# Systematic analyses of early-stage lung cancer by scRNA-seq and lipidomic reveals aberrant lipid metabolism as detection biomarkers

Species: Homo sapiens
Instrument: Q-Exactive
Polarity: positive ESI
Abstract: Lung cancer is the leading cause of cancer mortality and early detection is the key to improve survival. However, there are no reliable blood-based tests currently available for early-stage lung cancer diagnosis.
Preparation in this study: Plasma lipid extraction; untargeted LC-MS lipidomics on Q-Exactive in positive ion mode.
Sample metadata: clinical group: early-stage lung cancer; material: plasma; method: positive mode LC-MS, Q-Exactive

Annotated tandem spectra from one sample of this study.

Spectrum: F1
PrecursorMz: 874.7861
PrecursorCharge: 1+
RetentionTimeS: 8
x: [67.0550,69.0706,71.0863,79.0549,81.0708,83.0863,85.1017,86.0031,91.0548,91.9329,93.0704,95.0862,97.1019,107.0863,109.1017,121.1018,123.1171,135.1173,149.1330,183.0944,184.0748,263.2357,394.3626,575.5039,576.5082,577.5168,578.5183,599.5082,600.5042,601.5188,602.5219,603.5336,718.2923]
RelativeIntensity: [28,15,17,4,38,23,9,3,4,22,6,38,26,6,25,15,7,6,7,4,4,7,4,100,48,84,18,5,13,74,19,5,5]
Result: Level 3: TG 52:3 | C55H100O6 | [M+NH4]+.
Peak formulas, by exact mass: 603.5336: C39H71O4+; 601.5188: C39H69O4+; 575.5039: C37H67O4+; 149.1330: C11H17+; 135.1173: C10H15+; 123.1171: C9H15+; 121.1018: C9H13+; 109.1017: C8H13+; 107.0863: C8H11+; 97.1019: C7H13+; 95.0862: C7H11+; 93.0704: C7H9+; 85.1017: C6H13+; 83.0863: C6H11+; 81.0708: C6H9+; 79.0549: C6H7+; 71.0863: C5H11+; 69.0706: C5H9+; 67.0550: C5H7+

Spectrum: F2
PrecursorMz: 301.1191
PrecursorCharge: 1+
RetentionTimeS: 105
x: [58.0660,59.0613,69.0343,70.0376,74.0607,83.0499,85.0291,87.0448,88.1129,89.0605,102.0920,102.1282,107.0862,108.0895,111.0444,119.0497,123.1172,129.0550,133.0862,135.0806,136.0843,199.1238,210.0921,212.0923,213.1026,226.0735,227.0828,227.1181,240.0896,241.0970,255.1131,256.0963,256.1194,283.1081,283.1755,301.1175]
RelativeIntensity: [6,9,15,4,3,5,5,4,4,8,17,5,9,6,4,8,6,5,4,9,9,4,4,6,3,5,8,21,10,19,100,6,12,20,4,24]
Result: Ion formula C16H17N2O4+; adduct and structure open.
Peak formulas, by exact mass: 301.1175: precursor; 283.1081: C16H15N2O3+ (H2O lost); 256.0963: C15H14NO3+ (CH3NO lost); 255.1131: C15H15N2O2+ (CH2O2 lost); 241.0970: C14H13N2O2+ (C2H4O2 lost); 227.1181: C14H15N2O+ (C2H2O3 lost); 227.0828: C13H11N2O2+ (C3H6O2 lost); 212.0923: C10H14NO4+ (C6H3N lost); 210.0921: C14H12NO+ (C2H5NO3 lost); 135.0806: C9H11O+ (C7H6N2O3 lost); 129.0550: C6H9O3+ (C10H8N2O lost); 119.0497: C8H7O+ (C8H10N2O3 lost); 107.0862: C8H11+ (C8H6N2O4 lost); 85.0291: C4H5O2+; 83.0499: C5H7O+; 69.0343: C4H5O+; 59.0613: C2H7N2+; 58.0660: C3H8N+

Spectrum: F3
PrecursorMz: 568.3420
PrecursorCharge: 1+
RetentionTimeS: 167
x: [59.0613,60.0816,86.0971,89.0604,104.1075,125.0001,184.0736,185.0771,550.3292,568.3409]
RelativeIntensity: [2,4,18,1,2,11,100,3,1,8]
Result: [M+H]+ of LPC 22:6, C30H50NO7P; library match, given at the level the spectrum supports. Double-bond position and branching are not determined. Belongs to lysophosphatidylcholine.
Peak formulas, by exact mass: 568.3409: precursor; 550.3292: C30H49NO6P+ (H2O lost); 184.0736: C5H15NO4P+; 125.0001: C2H6O4P+; 104.1075: C5H14NO+; 86.0971: C5H12N+
